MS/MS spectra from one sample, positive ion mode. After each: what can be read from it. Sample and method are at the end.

{"spectrum": "S1", "precursor_charge": "1+", "precursor_mz": 439.2027, "peakList": [[56.010, 33], [57.070, 336, "C4H9+"], [140.038, 35], [327.078, 999, "C18H16O4P+"], [328.083, 131], [369.339, 48], [379.966, 39], [383.142, 501], [384.143, 44], [437.329, 40], [439.202, 425, "C26H32O4P+ (precursor)"]]}
ID: Likely formula C26H31O4P ([M+H]+, ion C26H32O4P+). It comes off at 633 s.
Chance of each structure for C26H31O4P [M+H]+: bis(4-tert-butylphenyl) phenyl phosphate, CC(C)(C)c1ccc(OP(=O)(Oc2ccccc2)Oc2ccc(C(C)(C)C)cc2)cc1: 16%; bis(2-tert-butylphenyl) phenyl phosphate, CC(C)(C)c1ccccc1OP(=O)(Oc1ccccc1)Oc1ccccc1C(C)(C)C: 15%; (2,4-ditert-butylphenyl) diphenyl phosphate, CC(C)(C)c1ccc(OP(=O)(Oc2ccccc2)Oc2ccccc2)c(C(C)(C)C)c1: 5%; bis(3-tert-butylphenyl) phenyl phosphate, CC(C)(C)c1cccc(OP(=O)(Oc2ccccc2)Oc2cccc(C(C)(C)C)c2)c1: 3%; not listed: 61%

{"spectrum": "S2", "precursor_charge": "1+", "precursor_mz": 784.5826, "peakList": [[57.070, 68, "C4H9+"], [71.086, 38], [81.070, 57, "C6H9+"], [85.101, 35], [86.096, 327, "C5H12N+"], [90.977, 59], [95.086, 129, "C7H11+"], [109.102, 41, "C8H13+"], [146.982, 999, "C2H5NaO4P+"], [184.074, 57], [207.999, 40, "C3H8NNaO6P+"], [225.192, 29], [226.951, 38], [294.040, 28], [333.372, 28], [601.513, 51]]}
ID: Likely formula C42H84NO8P ([M+Na]+, ion C42H84NNaO8P+). It comes off at 708 s.

{"spectrum": "S3", "precursor_charge": "1+", "precursor_mz": 437.2896, "peakList": [[67.055, 35], [69.070, 16], [69.941, 18], [71.049, 258, "C4H7O+"], [71.086, 182, "C5H11+"], [79.054, 20], [81.070, 34], [91.915, 17], [95.086, 15], [99.080, 184, "C6H11O+"], [107.086, 31], [125.096, 23], [275.200, 37], [293.211, 999, "C18H29O3+"], [294.214, 109], [437.291, 135, "C25H41O6+ (precursor)"]]}
ID: Precursor ion composition C25H41O6+; no structure assigned. It comes off at 599 s.

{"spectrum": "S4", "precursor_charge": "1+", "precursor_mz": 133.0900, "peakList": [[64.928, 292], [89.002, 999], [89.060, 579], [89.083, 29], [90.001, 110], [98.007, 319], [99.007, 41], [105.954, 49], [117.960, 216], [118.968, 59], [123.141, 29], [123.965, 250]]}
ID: Unassigned. It comes off at 701 s.

{"spectrum": "S5", "precursor_charge": "1+", "precursor_mz": 493.3883, "peakList": [[55.055, 95, "C4H7+"], [57.070, 103, "C4H9+"], [67.055, 640, "C5H7+"], [69.070, 153, "C5H9+"], [79.054, 57, "C6H7+"], [81.070, 362, "C6H9+"], [83.086, 260, "C6H11+"], [93.070, 129, "C7H9+"], [95.085, 321, "C7H11+"], [97.101, 128, "C7H13+"], [107.086, 53, "C8H11+"], [109.101, 999, "C8H13+"], [111.117, 50, "C8H15+"], [119.086, 90, "C9H11+"], [121.101, 190, "C9H13+"], [135.117, 107, "C10H15+"], [173.117, 143, "C9H17O3+"], [493.388, 451, "C30H53O5+ (precursor)"]]}
ID: The ion is C30H53O5+. It comes off at 570 s.

{"spectrum": "S6", "precursor_charge": "1+", "precursor_mz": 579.5465, "peakList": [[54.934, 46], [60.060, 66], [71.086, 57, "C5H11+"], [95.086, 52, "C7H11+"], [144.837, 49], [281.296, 388, "C18H37N2+"], [282.279, 999, "C18H36NO+"], [282.305, 76], [295.274, 63, "C18H35N2O+"], [296.258, 323, "C18H34NO2+"], [299.304, 124], [309.327, 70, "C20H41N2+"], [310.309, 293], [323.305, 400, "C20H39N2O+"], [324.289, 898, "C20H38NO2+"], [341.315, 214], [396.166, 54], [529.122, 65]]}
ID: Likely formula C36H70N2O3 ([M+H]+, ion C36H71N2O3+). Class: Fatty Acyls. It comes off at 579 s.
Chance of each structure for C36H70N2O3 [M+H]+: CCCCCCCCCCCCCCCC(=O)NCCN(C(C)=O)C(=O)CCCCCCCCCCCCCCC (in silico): 22%; not listed: 78%

{"spectrum": "S7", "precursor_charge": "1+", "precursor_mz": 587.4677, "peakList": [[67.055, 345, "C5H7+"], [71.086, 375, "C5H11+"], [79.054, 231, "C6H7+"], [81.070, 451, "C6H9+"], [83.086, 301, "C6H11+"], [91.054, 111, "C7H7+"], [93.070, 346, "C7H9+"], [95.086, 389, "C7H11+"], [99.081, 280, "C6H11O+"], [107.085, 308, "C8H11+"], [109.102, 148, "C8H13+"], [121.101, 347, "C9H13+"], [133.102, 136, "C10H13+"], [135.117, 369, "C10H15+"], [151.113, 139, "C10H15O+"], [179.143, 999, "C12H19O+"], [277.217, 600, "C18H29O2+"], [587.465, 247, "C37H63O5+ (precursor)"]]}
ID: The ion is best explained as C37H63O5+. It comes off at 573 s.

{"spectrum": "S8", "precursor_charge": "1+", "precursor_mz": 203.1300, "peakList": [[90.977, 40], [111.968, 35], [121.076, 81, "C7H9N2+ (loss of C4H6N2)"], [121.966, 62], [122.071, 64, "C6H8N3+ (loss of C5H7N)"], [145.076, 38, "C9H9N2+ (loss of C2H6N2)"], [146.071, 39, "C8H8N3+ (loss of C3H7N)"], [161.107, 75, "C10H13N2+ (loss of CH2N2)"], [162.103, 145, "C9H12N3+ (loss of C2H3N)"], [163.086, 54], [163.098, 36, "C8H11N4+ (loss of C3H4)"], [163.111, 48, "C9H13N3+•"], [180.002, 41], [181.003, 47], [186.103, 234, "C11H12N3+ (loss of NH3)"], [187.098, 53, "C10H11N4+ (loss of CH4)"], [187.123, 32], [203.130, 999, "C11H15N4+ (precursor)"]]}
ID: The ion is C11H15N4+. It comes off at 706 s.

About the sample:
Sample origin: Mus musculus
Mass spectrometer: Q Exactive
Preparation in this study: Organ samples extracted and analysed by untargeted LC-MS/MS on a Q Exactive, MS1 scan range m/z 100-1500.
Sex: female
Material: thymus
Study: ABX 3D Mouse Plates 22-28
